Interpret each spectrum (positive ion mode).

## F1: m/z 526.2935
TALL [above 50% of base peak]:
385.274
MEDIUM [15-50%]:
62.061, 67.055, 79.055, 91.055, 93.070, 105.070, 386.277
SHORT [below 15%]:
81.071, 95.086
lysophosphatidylethanolamine; LPE 22:6; C27H44NO7P; [M+H]+. RT = 187 s.
Peak formulas, by exact mass: 62.061 C2H8NO+; 67.055 C5H7+; 79.055 C6H7+; 81.071 C6H9+; 91.055 C7H7+; 93.070 C7H9+; 95.086 C7H11+; 105.070 C8H9+

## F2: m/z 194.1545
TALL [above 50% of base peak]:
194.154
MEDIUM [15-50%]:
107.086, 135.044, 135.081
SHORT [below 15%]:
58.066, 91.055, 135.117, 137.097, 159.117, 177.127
Ion formula C12H20NO+; adduct and structure open. Estimated probability 0.99. RT = 113 s.
Peak formulas, by exact mass: 58.066 C3H8N+; 91.055 C7H7+; 107.086 C8H11+ (C4H9NO lost); 135.081 C9H11O+ (C3H9N lost); 135.117 C10H15+ (C2H5NO lost); 137.097 C9H13O+ (C3H7N lost); 159.117 C12H15+ (H2O + NH3 lost); 177.127 C12H17O+ (NH3 lost); 194.154 C12H20NO+ precursor

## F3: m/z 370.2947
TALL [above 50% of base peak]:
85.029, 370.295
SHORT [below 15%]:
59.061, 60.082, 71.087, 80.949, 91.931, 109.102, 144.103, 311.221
[M+H]+ of CAR 14:1, C21H39NO4 (rule-based lipid annotation). RT = 153 s.
Peak formulas, by exact mass: 60.082 C3H10N+; 85.029 C4H5O2+; 370.295 C21H40NO4+ precursor

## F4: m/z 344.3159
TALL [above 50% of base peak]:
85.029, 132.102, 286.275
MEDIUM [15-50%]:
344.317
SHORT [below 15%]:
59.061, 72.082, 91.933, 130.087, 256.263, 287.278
Ion formula C20H42NO3+; adduct and structure open. Estimated probability 0.98. RT = 143 s.
Peak formulas, by exact mass: 72.082 C4H10N+; 85.029 C4H5O2+; 130.087 C6H12NO2+; 132.102 C6H14NO2+; 256.263 C16H34NO+ (C4H8O2 lost); 286.275 C17H36NO2+ (C3H6O lost); 344.317 C20H42NO3+ precursor

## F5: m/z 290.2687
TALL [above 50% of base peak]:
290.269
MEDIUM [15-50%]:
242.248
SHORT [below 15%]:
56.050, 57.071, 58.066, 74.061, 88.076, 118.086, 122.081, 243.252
C16H36NO3+; most likely C16H35NO3 as [M+H]+. No structure assigned. Likely class: Organonitrogen compounds. Estimated probability 0.90. RT = 152 s.
Peak formulas, by exact mass: 56.050 C3H6N+; 57.071 C4H9+; 58.066 C3H8N+; 74.061 C3H8NO+; 88.076 C4H10NO+; 118.086 C5H12NO2+; 122.081 C4H12NO3+; 242.248 C15H32NO+ (CH4O2 lost); 290.269 C16H36NO3+ precursor
Possible structures for C16H35NO3 [M+H]+ (probability): N,N-bis(2-hydroxyethyl)dodecan-1-amine oxide, CCCCCCCCCCCC[N+]([O-])(CCO)CCO: 0.49; not listed: 0.51

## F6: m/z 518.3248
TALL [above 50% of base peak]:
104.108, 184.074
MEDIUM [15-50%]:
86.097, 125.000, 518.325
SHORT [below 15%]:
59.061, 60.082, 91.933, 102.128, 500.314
LPC 18:3, C26H48NO7P, [M+H]+; lysophosphatidylcholine by its class-specific fragments. RT = 177 s.
Peak formulas, by exact mass: 60.082 C3H10N+; 86.097 C5H12N+; 102.128 C6H16N+; 104.108 C5H14NO+; 125.000 C2H6O4P+; 184.074 C5H15NO4P+; 500.314 C26H47NO6P+ (H2O lost); 518.325 C26H49NO7P+ precursor

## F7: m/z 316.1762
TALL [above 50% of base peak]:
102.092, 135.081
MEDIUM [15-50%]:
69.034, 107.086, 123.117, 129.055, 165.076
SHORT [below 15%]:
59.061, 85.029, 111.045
Ion formula C15H26NO6+; adduct and structure open. Estimated probability 0.96. RT = 113 s.
Peak formulas, by exact mass: 69.034 C4H5O+; 85.029 C4H5O2+; 107.086 C8H11+; 111.045 C6H7O2+; 123.117 C9H15+; 129.055 C6H9O3+; 135.081 C9H11O+; 165.076 C6H13O5+

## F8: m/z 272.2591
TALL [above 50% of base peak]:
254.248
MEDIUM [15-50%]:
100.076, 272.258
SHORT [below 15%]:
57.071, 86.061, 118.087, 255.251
C16H34NO2+; most likely C16H33NO2 as [M+H]+. No structure assigned. Estimated probability 0.81. RT = 164 s.
Peak formulas, by exact mass: 86.061 C4H8NO+; 100.076 C5H10NO+; 254.248 C16H32NO+ (H2O lost); 272.258 C16H34NO2+ precursor
Possible structures for C16H33NO2 [M+H]+ (probability): CCCCCCCCCCCCN1CCOC(O)C1 (in silico): 0.11; not listed: 0.89

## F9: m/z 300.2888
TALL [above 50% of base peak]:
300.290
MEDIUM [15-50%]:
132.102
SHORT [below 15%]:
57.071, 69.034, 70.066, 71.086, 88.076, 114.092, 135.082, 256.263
Ion formula C18H38NO2+; adduct and structure open. Possibly formed in the source. Estimated probability 1.00. RT = 132 s.
Peak formulas, by exact mass: 57.071 C4H9+; 69.034 C4H5O+; 70.066 C4H8N+; 71.086 C5H11+; 88.076 C4H10NO+; 114.092 C6H12NO+; 132.102 C6H14NO2+; 256.263 C16H34NO+ (C2H4O lost); 300.290 C18H38NO2+ precursor

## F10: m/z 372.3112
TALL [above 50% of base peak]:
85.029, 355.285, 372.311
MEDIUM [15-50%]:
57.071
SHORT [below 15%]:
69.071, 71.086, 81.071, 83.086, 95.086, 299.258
Ion formula C21H42NO4+; adduct and structure open. Likely class: Fatty Acyls. Estimated probability 0.98. RT = 190 s.
Peak formulas, by exact mass: 57.071 C4H9+; 69.071 C5H9+; 71.086 C5H11+; 81.071 C6H9+; 83.086 C6H11+; 85.029 C4H5O2+; 95.086 C7H11+; 299.258 C18H35O3+ (C3H7NO lost); 355.285 C21H39O4+ (NH3 lost); 372.311 C21H42NO4+ precursor

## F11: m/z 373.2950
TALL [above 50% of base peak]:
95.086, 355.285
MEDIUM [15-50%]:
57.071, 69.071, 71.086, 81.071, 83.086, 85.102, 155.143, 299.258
Lipid MG 18:1;O (C21H40O5, [M+H]+); chains and positions are not fixed. Estimated probability 0.91. RT = 200 s.
Peak formulas, by exact mass: 57.071 C4H9+; 69.071 C5H9+; 71.086 C5H11+; 81.071 C6H9+; 83.086 C6H11+; 85.102 C6H13+; 95.086 C7H11+; 155.143 C10H19O+; 299.258 C18H35O3+ (C3H6O2 lost); 355.285 C21H39O4+ (H2O lost)

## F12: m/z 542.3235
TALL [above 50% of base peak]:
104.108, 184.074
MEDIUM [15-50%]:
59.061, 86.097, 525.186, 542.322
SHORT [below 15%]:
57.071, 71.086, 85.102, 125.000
[M+H]+ of LPC 20:5, C28H48NO7P (rule-based lipid annotation). RT = 170 s.
Peak formulas, by exact mass: 57.071 C4H9+; 71.086 C5H11+; 85.102 C6H13+; 86.097 C5H12N+; 104.108 C5H14NO+; 125.000 C2H6O4P+; 184.074 C5H15NO4P+; 542.322 C28H49NO7P+ precursor

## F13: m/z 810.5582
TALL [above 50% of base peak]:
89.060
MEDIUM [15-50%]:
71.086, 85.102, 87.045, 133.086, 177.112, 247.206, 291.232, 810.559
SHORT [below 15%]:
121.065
C41H80NO14+; most likely C41H76O14 as [M+NH4]+. No structure assigned. Likely class: Phenol ethers. Estimated probability 0.94. RT = 185 s.
Peak formulas, by exact mass: 71.086 C5H11+; 85.102 C6H13+; 87.045 C4H7O2+; 89.060 C4H9O2+; 121.065 C8H9O+; 133.086 C6H13O3+; 177.112 C8H17O4+; 247.206 C17H27O+; 291.232 C19H31O2+; 810.559 C41H80NO14+ precursor
Possible structures for C41H76O14 [M+NH4]+ (probability): CCCCCCCCCc1ccc(OCCOCCOCCOCCOCCOCCOCCOCCOCCOCCOCCOCCOCCO)cc1: 0.46; CCCCCCC(C)(C)c1ccc(OCCOCCOCCOCCOCCOCCOCCOCCOCCOCCOCCOCCOCCO)cc1: 0.07; CCC(C)CCC(CC)c1ccc(OCCOCCOCCOCCOCCOCCOCCOCCOCCOCCOCCOCCOCCO)cc1: 0.05; CCCCCC(C)(CC)c1ccc(OCCOCCOCCOCCOCCOCCOCCOCCOCCOCCOCCOCCOCCO)cc1: 0.04; not listed: 0.38

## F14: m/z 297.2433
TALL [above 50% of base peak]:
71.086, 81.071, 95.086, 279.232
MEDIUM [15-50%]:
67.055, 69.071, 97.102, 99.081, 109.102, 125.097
Ion formula C18H33O3+; adduct and structure open. Estimated probability 1.00. RT = 158 s.
Peak formulas, by exact mass: 67.055 C5H7+; 69.071 C5H9+; 71.086 C5H11+; 81.071 C6H9+; 95.086 C7H11+; 97.102 C7H13+; 99.081 C6H11O+; 109.102 C8H13+; 125.097 C8H13O+; 279.232 C18H31O2+ (H2O lost)

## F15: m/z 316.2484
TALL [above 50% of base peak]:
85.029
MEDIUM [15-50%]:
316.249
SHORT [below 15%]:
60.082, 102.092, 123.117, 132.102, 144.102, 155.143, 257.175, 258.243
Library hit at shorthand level: CAR 10:0 | C17H33NO4 | [M+H]+. Belongs to acylcarnitine. RT = 121 s.
Peak formulas, by exact mass: 60.082 C3H10N+; 85.029 C4H5O2+; 144.102 C7H14NO2+; 155.143 C10H19O+; 257.175 C14H25O4+ (C3H9N lost); 316.249 C17H34NO4+ precursor

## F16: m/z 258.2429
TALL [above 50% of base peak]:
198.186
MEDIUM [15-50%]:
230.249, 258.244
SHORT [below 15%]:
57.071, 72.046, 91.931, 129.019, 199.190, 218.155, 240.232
C15H32NO2+; most likely C15H31NO2 as [M+H]+. No structure assigned. Estimated probability 0.96. RT = 201 s.
Peak formulas, by exact mass: 57.071 C4H9+; 72.046 C3H6NO+; 198.186 C12H24NO+ (C3H8O lost); 230.249 C14H32NO+ (CO lost); 240.232 C15H30NO+ (H2O lost); 258.244 C15H32NO2+ precursor

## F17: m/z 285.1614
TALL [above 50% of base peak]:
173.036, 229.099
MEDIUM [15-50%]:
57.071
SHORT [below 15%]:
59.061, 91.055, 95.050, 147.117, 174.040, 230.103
C15H26O3P+; most likely C15H25O3P as [M+H]+. No structure assigned. Likely class: Benzene and substituted derivatives. Estimated probability 0.98. RT = 175 s.
Peak formulas, by exact mass: 57.071 C4H9+; 147.117 C11H15+; 173.036 C7H10O3P+; 229.099 C11H18O3P+ (C4H8 lost)
Possible structures for C15H25O3P [M+H]+ (probability): (2,4-ditert-butylphenoxy)-methylphosphinic acid, CC(C)(C)c1ccc(OP(C)(=O)O)c(C(C)(C)C)c1: 0.32; (2,4-ditert-butylphenyl) methyl hydrogen phosphite, COP(O)Oc1ccc(C(C)(C)C)cc1C(C)(C)C: 0.18; not listed: 0.50

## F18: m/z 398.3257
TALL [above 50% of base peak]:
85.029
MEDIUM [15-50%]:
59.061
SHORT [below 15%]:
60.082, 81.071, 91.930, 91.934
Ion formula C23H44NO4+; adduct and structure open. Likely class: Fatty Acyls. Estimated probability 1.00. RT = 201 s.
Peak formulas, by exact mass: 60.082 C3H10N+; 85.029 C4H5O2+

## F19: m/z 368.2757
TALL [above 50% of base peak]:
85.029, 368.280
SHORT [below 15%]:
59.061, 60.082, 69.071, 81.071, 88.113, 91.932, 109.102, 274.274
Ion formula C21H38NO4+; adduct and structure open. Likely class: Fatty Acyls. Estimated probability 0.99. RT = 136 s.
Peak formulas, by exact mass: 60.082 C3H10N+; 81.071 C6H9+; 85.029 C4H5O2+; 368.280 C21H38NO4+ precursor

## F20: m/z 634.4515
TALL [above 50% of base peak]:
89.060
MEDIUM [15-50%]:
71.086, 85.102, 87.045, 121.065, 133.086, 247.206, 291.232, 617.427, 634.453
Neutral formula C33H60O10 ([M+NH4]+); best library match Nonoxynol-9, SMILES CCCCCCCCCc1ccc(OCCOCCOCCOCCOCCOCCOCCOCCOCCO)cc1. Class: Benzenoids > Phenol ethers. RT = 195 s.
Peak formulas, by exact mass: 71.086 C5H11+ (piece *CCCCC); 85.102 C6H13+ (piece *CCCCCC); 87.045 C4H7O2+; 89.060 C4H9O2+ (piece *CCOCCO); 121.065 C8H9O+; 133.086 C6H13O3+ (piece *CCOCCOCCO); 247.206 C17H27O+ (piece *CCOc1ccc(CCCCCCCCC)cc1); 291.232 C19H31O2+ (piece *CCOCCOc1ccc(CCCCCCCCC)cc1); 617.427 C33H61O10+ (NH3 lost); 634.453 C33H64NO10+ precursor

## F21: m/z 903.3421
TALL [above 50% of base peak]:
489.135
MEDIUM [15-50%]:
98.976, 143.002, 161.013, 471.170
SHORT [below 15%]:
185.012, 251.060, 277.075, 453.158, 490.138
No confident match or formula. RT = 127 s

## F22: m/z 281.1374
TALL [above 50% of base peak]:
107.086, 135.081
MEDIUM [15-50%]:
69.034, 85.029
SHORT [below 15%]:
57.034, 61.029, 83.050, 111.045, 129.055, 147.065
Ion formula C15H21O5+; adduct and structure open. Estimated probability 1.00. RT = 131 s.
Peak formulas, by exact mass: 57.034 C3H5O+; 61.029 C2H5O2+; 69.034 C4H5O+; 83.050 C5H7O+; 85.029 C4H5O2+; 107.086 C8H11+; 111.045 C6H7O2+; 129.055 C6H9O3+; 135.081 C9H11O+; 147.065 C6H11O4+
Possible structures for C15H22O6 [M+H-H2O]+ (probability): Cc1ccc(C2OC(CO)C(O)C(C(O)CO)O2)cc1C: 0.27; Cc1ccc(C2OCC(O)C(C(O)C(O)CO)O2)cc1C: 0.09; Cc1ccc(C2OCC(O)C(C(O)C(O)CO)O2)c(C)c1: 0.07; not listed: 0.57

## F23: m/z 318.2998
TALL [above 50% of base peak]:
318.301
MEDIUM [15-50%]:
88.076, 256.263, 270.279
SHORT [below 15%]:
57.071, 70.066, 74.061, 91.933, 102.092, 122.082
Ion formula C18H40NO3+; adduct and structure open. Estimated probability 0.95. RT = 194 s.
Peak formulas, by exact mass: 57.071 C4H9+; 70.066 C4H8N+; 74.061 C3H8NO+; 88.076 C4H10NO+; 102.092 C5H12NO+; 122.082 C4H12NO3+; 256.263 C16H34NO+ (C2H6O2 lost); 270.279 C17H36NO+ (CH4O2 lost); 318.301 C18H40NO3+ precursor
Possible structures for C18H39NO3 [M+H]+ (probability): N,N-bis(2-hydroxyethyl)tetradecan-1-amine oxide, CCCCCCCCCCCCCC[N+]([O-])(CCO)CCO: 0.26; not listed: 0.74

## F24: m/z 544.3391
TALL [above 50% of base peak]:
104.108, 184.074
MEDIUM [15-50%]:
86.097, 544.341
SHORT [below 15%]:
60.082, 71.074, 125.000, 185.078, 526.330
Fragments are those of a lysophosphatidylcholine. Mass fits LPC 20:4, C28H50NO7P, as [M+H]+. RT = 195 s.
Peak formulas, by exact mass: 60.082 C3H10N+; 86.097 C5H12N+; 104.108 C5H14NO+; 125.000 C2H6O4P+; 184.074 C5H15NO4P+; 526.330 C28H49NO6P+ (H2O lost); 544.341 C28H51NO7P+ precursor

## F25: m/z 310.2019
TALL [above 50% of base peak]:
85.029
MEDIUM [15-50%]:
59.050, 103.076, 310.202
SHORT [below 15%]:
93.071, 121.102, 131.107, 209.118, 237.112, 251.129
acylcarnitine; CAR 10:3; C17H27NO4; [M+H]+. RT = 110 s.
Peak formulas, by exact mass: 59.050 C3H7O+; 85.029 C4H5O2+; 93.071 C7H9+; 103.076 C5H11O2+; 121.102 C9H13+; 131.107 C7H15O2+; 209.118 C12H17O3+; 237.112 C13H17O4+ (C4H11N lost); 251.129 C14H19O4+ (C3H9N lost); 310.202 C17H28NO4+ precursor

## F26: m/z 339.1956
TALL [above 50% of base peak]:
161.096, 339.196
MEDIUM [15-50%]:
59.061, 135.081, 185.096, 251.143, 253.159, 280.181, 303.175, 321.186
Ion formula C22H27O3+; adduct and structure open. Likely class: Steroids and steroid derivatives. Estimated probability 1.00. RT = 115 s.
Peak formulas, by exact mass: 135.081 C9H11O+; 161.096 C11H13O+; 185.096 C13H13O+; 251.143 C18H19O+ (C4H8O2 lost); 253.159 C18H21O+ (C4H6O2 lost); 303.175 C22H23O+ (2 H2O lost); 321.186 C22H25O2+ (H2O lost); 339.196 C22H27O3+ precursor

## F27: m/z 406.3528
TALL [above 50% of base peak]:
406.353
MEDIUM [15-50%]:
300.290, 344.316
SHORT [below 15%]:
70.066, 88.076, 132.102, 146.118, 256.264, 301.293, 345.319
Ion formula C22H48NO5+; adduct and structure open. Likely class: Organonitrogen compounds. Estimated probability 0.98. RT = 130 s.
Peak formulas, by exact mass: 70.066 C4H8N+; 88.076 C4H10NO+; 132.102 C6H14NO2+; 146.118 C7H16NO2+; 256.264 C16H34NO+; 300.290 C18H38NO2+; 344.316 C20H42NO3+ (C2H6O2 lost); 406.353 C22H48NO5+ precursor

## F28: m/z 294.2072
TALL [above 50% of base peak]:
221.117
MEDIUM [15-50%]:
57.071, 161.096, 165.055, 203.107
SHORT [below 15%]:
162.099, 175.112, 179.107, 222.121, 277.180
Ion formula C17H28NO3+; adduct and structure open. Likely class: Benzene and substituted derivatives. Estimated probability 1.00. RT = 155 s.
Peak formulas, by exact mass: 57.071 C4H9+; 161.096 C11H13O+; 165.055 C9H9O3+; 175.112 C12H15O+; 179.107 C11H15O2+; 221.117 C13H17O3+ (C4H11N lost); 277.180 C17H25O3+ (NH3 lost)

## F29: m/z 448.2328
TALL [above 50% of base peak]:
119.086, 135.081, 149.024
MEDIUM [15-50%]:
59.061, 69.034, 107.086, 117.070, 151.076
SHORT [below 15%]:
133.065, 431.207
C24H34NO7+; most likely C24H30O7 as [M+NH4]+. No structure assigned. Estimated probability 0.92. RT = 110 s.
Peak formulas, by exact mass: 69.034 C4H5O+; 107.086 C8H11+; 117.070 C9H9+; 119.086 C9H11+; 133.065 C9H9O+; 135.081 C9H11O+; 149.024 C8H5O3+; 151.076 C9H11O2+; 431.207 C24H31O7+ (NH3 lost)

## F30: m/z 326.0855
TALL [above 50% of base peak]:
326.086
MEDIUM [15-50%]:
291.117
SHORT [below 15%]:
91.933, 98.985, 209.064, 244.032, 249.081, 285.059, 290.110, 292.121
Level 2: Midazolam | C18H13ClFN3 | [M+H]+ | Cc1ncc2n1-c1ccc(Cl)cc1C(c1ccccc1F)=NC2. RT = 124 s.
Peak formulas, by exact mass: 244.032 C14H8ClFN+ (C4H6N2 lost); 285.059 C16H11ClFN2+ (C2H3N lost); 290.110 C18H13FN3+ (HCl lost); 326.086 C18H14ClFN3+ precursor

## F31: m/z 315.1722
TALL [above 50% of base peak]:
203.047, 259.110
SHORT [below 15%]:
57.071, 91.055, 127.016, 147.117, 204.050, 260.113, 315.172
C16H28O4P+; most likely C16H27O4P as [M+H]+. No structure assigned. Likely class: Organic phosphoric acids and derivatives. Estimated probability 1.00. RT = 177 s.
Peak formulas, by exact mass: 57.071 C4H9+; 127.016 C2H8O4P+; 147.117 C11H15+; 203.047 C8H12O4P+; 259.110 C12H20O4P+ (C4H8 lost); 315.172 C16H28O4P+ precursor
Possible structures for C16H27O4P [M+H]+ (probability): COP(=O)(OC)Oc1ccc(C(C)(C)C)cc1C(C)(C)C (in silico): 0.19; not listed: 0.81

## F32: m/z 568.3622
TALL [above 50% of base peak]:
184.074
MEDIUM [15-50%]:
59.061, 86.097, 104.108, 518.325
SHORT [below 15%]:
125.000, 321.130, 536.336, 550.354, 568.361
C27H55NO9P+; most likely C27H54NO9P as [M+H]+. No structure assigned. Likely class: Glycerophospholipids. Estimated probability 0.99. RT = 111 s.
Peak formulas, by exact mass: 86.097 C5H12N+; 104.108 C5H14NO+; 125.000 C2H6O4P+; 184.074 C5H15NO4P+; 321.130 C10H26O9P+; 518.325 C26H49NO7P+ (CH6O2 lost); 536.336 C26H51NO8P+ (CH4O lost); 550.354 C27H53NO8P+ (H2O lost); 568.361 C27H55NO9P+ precursor
Possible structures for C27H54NO9P [M+H]+ (probability): COC(=O)CCCCCCCCCCCCCCCCC(=O)OCC(O)COP(=O)([O-])OCC[N+](C)(C)C (in silico): 0.14; not listed: 0.86

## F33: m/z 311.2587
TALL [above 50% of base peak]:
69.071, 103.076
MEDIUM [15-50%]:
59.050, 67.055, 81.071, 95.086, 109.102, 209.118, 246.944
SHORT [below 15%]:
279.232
Ion formula C19H35O3+; adduct and structure open. Estimated probability 0.99. RT = 169 s.
Peak formulas, by exact mass: 59.050 C3H7O+; 67.055 C5H7+; 69.071 C5H9+; 81.071 C6H9+; 95.086 C7H11+; 103.076 C5H11O2+; 109.102 C8H13+; 279.232 C18H31O2+ (CH4O lost)

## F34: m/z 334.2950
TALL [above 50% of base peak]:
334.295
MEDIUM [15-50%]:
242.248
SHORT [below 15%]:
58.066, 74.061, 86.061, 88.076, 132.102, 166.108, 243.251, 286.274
C18H40NO4+; most likely C18H39NO4 as [M+H]+. No structure assigned. Likely class: Organonitrogen compounds. Estimated probability 0.94. RT = 145 s.
Peak formulas, by exact mass: 58.066 C3H8N+; 74.061 C3H8NO+; 86.061 C4H8NO+; 88.076 C4H10NO+; 132.102 C6H14NO2+; 166.108 C6H16NO4+; 242.248 C15H32NO+ (C3H8O3 lost); 286.274 C17H36NO2+ (CH4O2 lost); 334.295 C18H40NO4+ precursor
Possible structures for C18H39NO4 [M+H]+ (probability): CCCCCCCCCCCC[N+]([O-])(CCO)CCOCCO (in silico): 0.12; 3-[2,3-dihydroxypropyl(dodecyl)amino]propane-1,2-diol, CCCCCCCCCCCCN(CC(O)CO)CC(O)CO: 0.11; not listed: 0.77

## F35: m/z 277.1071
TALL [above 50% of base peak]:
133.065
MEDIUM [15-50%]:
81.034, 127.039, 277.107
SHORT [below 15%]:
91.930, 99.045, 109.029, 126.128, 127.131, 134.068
Ion formula C15H17O5+; adduct and structure open. Estimated probability 0.99. RT = 126 s.
Peak formulas, by exact mass: 81.034 C5H5O+; 99.045 C5H7O2+; 109.029 C6H5O2+; 127.039 C6H7O3+; 133.065 C9H9O+; 277.107 C15H17O5+ precursor

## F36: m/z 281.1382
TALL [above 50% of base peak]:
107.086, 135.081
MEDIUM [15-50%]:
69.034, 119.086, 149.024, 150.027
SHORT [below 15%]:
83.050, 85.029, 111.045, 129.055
Ion formula C15H21O5+; adduct and structure open. Estimated probability 1.00. RT = 110 s.
Peak formulas, by exact mass: 69.034 C4H5O+; 83.050 C5H7O+; 85.029 C4H5O2+; 107.086 C8H11+; 111.045 C6H7O2+; 119.086 C9H11+; 129.055 C6H9O3+; 135.081 C9H11O+; 149.024 C8H5O3+
Possible structures for C15H22O6 [M+H-H2O]+ (probability): Cc1ccc(C2OC(CO)C(O)C(C(O)CO)O2)cc1C: 0.27; Cc1ccc(C2OCC(O)C(C(O)C(O)CO)O2)cc1C: 0.09; Cc1ccc(C2OCC(O)C(C(O)C(O)CO)O2)c(C)c1: 0.07; not listed: 0.57

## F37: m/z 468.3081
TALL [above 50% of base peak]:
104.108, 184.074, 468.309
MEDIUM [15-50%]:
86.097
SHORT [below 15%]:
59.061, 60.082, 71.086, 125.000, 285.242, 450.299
Level 3: LPC 14:0 | C22H46NO7P | [M+H]+. RT = 180 s.
Peak formulas, by exact mass: 60.082 C3H10N+; 86.097 C5H12N+; 104.108 C5H14NO+; 125.000 C2H6O4P+; 184.074 C5H15NO4P+; 450.299 C22H45NO6P+ (H2O lost); 468.309 C22H47NO7P+ precursor

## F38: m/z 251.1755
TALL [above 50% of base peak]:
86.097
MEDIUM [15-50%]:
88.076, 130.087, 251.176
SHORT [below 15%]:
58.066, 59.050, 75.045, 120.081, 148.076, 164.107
Putatively Lidocaine-N-Oxide (C14H22N2O2, [M+H]+): CC[N+]([O-])(CC)CC(=O)Nc1c(C)cccc1C. Compound class: Carboxylic acids and derivatives. RT = 108 s.
Peak formulas, by exact mass: 58.066 C3H8N+; 86.097 C5H12N+; 88.076 C4H10NO+ (piece *[N+]([O-])(CC)CC); 120.081 C8H10N+ (piece *Nc1c(C)cccc1C); 130.087 C6H12NO2+ (piece *C(=O)C[N+]([O-])(CC)CC); 148.076 C9H10NO+ (piece *C(=O)Nc1c(C)cccc1C); 164.107 C10H14NO+ (piece *CC(=O)Nc1c(C)cccc1C); 251.176 C14H23N2O2+ precursor

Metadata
Species: Homo sapiens
Instrument: Q-Exactive
Study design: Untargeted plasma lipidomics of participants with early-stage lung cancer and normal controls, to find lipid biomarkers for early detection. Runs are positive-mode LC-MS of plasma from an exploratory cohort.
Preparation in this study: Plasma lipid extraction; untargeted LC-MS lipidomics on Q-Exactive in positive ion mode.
Method: positive mode LC-MS, Q-Exactive
Material: plasma
Clinical group: early-stage lung cancer
Study: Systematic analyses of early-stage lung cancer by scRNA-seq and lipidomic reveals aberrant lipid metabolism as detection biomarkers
